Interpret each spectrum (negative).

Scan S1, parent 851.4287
59.0138, 23 C2H3O2-; 71.0137, 22 C3H3O2-; 73.0294, 8 C3H5O2-; 85.0294, 7 C4H5O2-;
89.0243, 16 C3H5O3-; 99.0086, 5 C4H3O3-; 101.0244, 27 C4H5O3-; 113.0243, 17 C5H5O3-;
119.0352, 6 C4H7O4-; 125.0249, 8 C6H5O3-; 161.0456, 12 C6H9O5-; 205.0506, 8 C11H9O4-;
551.1766, 6; 791.4078, 100 C38H63O17- loss of C2H4O2
Annotation: Ion formula C40H67O19-; adduct and structure open. CE 27.5.

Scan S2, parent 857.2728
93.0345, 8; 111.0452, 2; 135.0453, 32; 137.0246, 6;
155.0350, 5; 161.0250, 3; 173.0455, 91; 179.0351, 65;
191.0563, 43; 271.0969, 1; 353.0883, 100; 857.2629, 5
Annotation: Unassigned. CE 27.5.

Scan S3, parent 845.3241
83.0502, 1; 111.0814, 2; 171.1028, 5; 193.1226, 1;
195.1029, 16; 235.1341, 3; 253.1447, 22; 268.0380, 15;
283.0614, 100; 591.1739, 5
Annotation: No confident match or formula. CE 27.5.

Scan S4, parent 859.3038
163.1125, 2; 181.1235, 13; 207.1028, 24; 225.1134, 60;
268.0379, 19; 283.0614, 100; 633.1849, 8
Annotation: Not annotated. CE 27.5.

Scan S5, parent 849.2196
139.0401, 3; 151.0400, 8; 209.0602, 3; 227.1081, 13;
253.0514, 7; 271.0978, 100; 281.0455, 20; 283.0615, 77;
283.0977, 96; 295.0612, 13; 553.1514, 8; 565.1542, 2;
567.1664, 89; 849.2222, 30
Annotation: Not annotated. CE 27.5.

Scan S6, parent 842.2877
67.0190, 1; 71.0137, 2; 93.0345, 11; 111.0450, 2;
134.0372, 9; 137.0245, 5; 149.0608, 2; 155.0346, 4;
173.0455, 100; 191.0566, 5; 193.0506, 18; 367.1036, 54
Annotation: Unknown. CE 27.5.

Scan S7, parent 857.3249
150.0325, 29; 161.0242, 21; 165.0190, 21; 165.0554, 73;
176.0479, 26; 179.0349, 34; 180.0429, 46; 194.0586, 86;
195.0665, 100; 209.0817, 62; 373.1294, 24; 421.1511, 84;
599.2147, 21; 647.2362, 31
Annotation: Unknown. CE 27.5.

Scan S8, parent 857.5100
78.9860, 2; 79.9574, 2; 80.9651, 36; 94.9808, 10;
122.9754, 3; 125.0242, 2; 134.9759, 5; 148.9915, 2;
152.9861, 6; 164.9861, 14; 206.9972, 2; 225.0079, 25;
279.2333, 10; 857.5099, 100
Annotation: Unknown. CE 27.5.

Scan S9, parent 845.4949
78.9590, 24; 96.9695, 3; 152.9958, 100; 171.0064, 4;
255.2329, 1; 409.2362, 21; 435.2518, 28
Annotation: Unassigned. CE 27.5.

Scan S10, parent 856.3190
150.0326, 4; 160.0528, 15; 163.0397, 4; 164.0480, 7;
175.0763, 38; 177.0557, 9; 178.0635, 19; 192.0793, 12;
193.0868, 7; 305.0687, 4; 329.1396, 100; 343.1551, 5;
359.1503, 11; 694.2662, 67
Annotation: Not annotated. CE 27.5.

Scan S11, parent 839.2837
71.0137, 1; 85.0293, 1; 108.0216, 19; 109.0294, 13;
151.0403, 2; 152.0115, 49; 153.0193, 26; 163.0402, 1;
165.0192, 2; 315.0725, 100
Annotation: Unknown. CE 27.5.

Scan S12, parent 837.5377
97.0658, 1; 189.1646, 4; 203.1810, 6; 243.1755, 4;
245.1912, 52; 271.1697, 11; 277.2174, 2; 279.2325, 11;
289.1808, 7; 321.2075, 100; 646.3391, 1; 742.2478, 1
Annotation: Not annotated. CE 27.5.

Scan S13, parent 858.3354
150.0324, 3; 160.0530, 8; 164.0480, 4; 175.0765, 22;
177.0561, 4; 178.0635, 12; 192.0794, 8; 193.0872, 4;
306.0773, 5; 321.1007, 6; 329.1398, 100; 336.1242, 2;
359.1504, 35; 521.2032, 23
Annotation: Unknown. CE 27.5.

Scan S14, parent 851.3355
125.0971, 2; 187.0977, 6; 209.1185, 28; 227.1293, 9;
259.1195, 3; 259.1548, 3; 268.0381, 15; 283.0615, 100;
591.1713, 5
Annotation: No annotation. CE 27.5.

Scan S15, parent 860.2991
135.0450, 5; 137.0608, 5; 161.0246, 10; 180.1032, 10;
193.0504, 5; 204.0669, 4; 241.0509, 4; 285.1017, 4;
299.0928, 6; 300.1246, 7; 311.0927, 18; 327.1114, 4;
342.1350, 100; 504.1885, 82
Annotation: No confident match or formula. CE 27.5.

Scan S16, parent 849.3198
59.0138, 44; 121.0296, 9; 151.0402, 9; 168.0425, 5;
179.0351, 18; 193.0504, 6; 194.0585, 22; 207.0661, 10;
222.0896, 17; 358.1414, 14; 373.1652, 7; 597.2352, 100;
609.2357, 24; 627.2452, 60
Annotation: No confident match or formula. CE 27.5.

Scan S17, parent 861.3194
101.0244, 2; 134.0376, 12 C8H6O2-•; 149.0608, 4; 150.0325, 3;
160.0166, 25; 165.0559, 4; 175.0401, 100 C10H7O3-; 193.0508, 21 C10H9O4-;
195.0662, 3; 439.1613, 54 C21H27O10-; 597.1995, 2; 615.2097, 2;
813.2972, 5 C41H49O17- loss of CH4O2; 861.3200, 30 C42H53O19- precursor
Annotation: C42H53O19-; most likely C42H54O19 as [M-H]-. No structure assigned. CE 27.5.

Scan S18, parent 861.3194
71.0137, 2; 101.0244, 2; 134.0375, 10; 149.0614, 3;
150.0321, 2; 160.0166, 23; 165.0553, 3; 175.0400, 100 C10H7O3-;
193.0509, 18 C10H9O4-; 195.0661, 3; 439.1615, 74 C21H27O10-; 665.2471, 10 C32H41O15- loss of C10H12O4;
813.2986, 8 C41H49O17- loss of CH4O2; 861.3196, 9 C42H53O19- precursor
Annotation: C42H53O19-; most likely C42H54O19 as [M-H]-. No structure assigned. CE 27.5.

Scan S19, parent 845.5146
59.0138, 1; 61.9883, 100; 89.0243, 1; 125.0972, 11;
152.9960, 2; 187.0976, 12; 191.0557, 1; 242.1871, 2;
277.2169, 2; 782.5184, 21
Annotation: Not annotated. CE 27.5.

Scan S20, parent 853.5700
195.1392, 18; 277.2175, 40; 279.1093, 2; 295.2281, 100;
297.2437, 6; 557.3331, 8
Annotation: Not annotated. CE 27.5.

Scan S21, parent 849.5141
78.9590, 18 O3P-; 96.9695, 6 H2O4P-; 152.9958, 13 C3H6O5P-; 171.1028, 8 C9H15O3-;
195.1392, 8 C12H19O2-; 223.0016, 4 C6H8O7P-; 241.0121, 25 C6H10O8P-; 255.2332, 50 C16H31O2-;
259.0229, 2 C6H12O9P-; 277.2174, 18 C18H29O2-; 293.2126, 1; 295.2281, 24 C18H31O3-;
297.0383, 1; 849.5140, 100 C43H78O14P- precursor
Annotation: Lipid PI 34:2;O (C43H79O14P, [M-H]-); chains and positions are not fixed. CE 27.5.

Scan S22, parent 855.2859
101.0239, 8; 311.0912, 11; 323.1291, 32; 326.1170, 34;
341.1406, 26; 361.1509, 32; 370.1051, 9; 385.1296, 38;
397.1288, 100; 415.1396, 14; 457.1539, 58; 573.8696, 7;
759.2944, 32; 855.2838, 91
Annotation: Unassigned. CE 27.5.

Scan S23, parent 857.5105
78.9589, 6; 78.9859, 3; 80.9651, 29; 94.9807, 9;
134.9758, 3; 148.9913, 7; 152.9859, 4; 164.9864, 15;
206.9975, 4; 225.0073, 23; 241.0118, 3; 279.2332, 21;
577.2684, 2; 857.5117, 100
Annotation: Not annotated. CE 27.5.

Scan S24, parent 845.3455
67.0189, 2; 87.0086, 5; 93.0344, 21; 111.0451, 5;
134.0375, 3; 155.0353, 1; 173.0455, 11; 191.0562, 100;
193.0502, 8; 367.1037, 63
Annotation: Unassigned. CE 27.5.

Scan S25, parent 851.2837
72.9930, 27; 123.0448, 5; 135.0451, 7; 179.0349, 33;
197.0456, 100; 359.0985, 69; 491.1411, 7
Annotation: Unassigned. CE 27.5.

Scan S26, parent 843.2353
71.0138, 5 C3H3O2-; 93.0346, 10 C6H5O-; 119.0503, 22 C8H7O-; 135.0453, 16 C8H7O2-;
163.0401, 40 C9H7O3-; 173.0455, 46 C7H9O5-; 177.0558, 13 C10H9O3-; 179.0351, 34 C9H7O4-;
191.0563, 32 C7H11O6-; 210.0691, 8; 211.0767, 68 C14H11O2-; 239.1078, 18 C16H15O2-;
353.0884, 49 C16H17O9-; 489.1408, 100 C24H25O11-
Annotation: Ion formula C40H43O20-; adduct and structure open. CE 27.5.

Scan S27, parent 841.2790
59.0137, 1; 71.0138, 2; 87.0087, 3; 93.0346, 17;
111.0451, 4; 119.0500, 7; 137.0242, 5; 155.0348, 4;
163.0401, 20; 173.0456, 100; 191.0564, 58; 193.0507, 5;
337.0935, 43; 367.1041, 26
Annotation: No confident match or formula. CE 27.5.

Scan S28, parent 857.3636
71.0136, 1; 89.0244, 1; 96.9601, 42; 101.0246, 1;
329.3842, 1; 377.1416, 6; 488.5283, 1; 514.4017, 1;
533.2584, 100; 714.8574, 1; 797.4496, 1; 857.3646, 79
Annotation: No confident match or formula. CE 27.5.

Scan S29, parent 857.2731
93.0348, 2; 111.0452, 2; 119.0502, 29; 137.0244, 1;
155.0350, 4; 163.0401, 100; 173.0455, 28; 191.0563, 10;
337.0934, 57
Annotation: Unknown. CE 27.5.

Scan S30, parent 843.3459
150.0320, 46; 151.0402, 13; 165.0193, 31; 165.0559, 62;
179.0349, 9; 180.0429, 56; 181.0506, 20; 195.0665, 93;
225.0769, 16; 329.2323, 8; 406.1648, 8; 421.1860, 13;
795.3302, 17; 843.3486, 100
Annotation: No confident match or formula. CE 27.5.

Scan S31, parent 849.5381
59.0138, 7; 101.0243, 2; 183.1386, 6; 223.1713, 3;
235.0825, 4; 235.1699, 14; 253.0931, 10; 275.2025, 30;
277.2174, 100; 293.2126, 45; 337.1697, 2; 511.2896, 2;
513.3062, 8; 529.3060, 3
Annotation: Unknown. CE 27.5.

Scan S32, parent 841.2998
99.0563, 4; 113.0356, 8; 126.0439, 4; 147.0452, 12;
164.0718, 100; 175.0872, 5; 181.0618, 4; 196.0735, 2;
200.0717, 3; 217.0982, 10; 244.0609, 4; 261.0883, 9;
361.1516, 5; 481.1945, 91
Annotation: No annotation. CE 27.5.

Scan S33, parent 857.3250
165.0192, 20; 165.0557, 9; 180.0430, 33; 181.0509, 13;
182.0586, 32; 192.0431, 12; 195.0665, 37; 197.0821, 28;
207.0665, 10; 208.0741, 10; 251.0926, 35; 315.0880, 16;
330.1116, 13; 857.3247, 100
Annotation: Unknown. CE 27.5.

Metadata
Species named by the depositors: Coptis chinensis
Instrument: Q Exactive
Dataset: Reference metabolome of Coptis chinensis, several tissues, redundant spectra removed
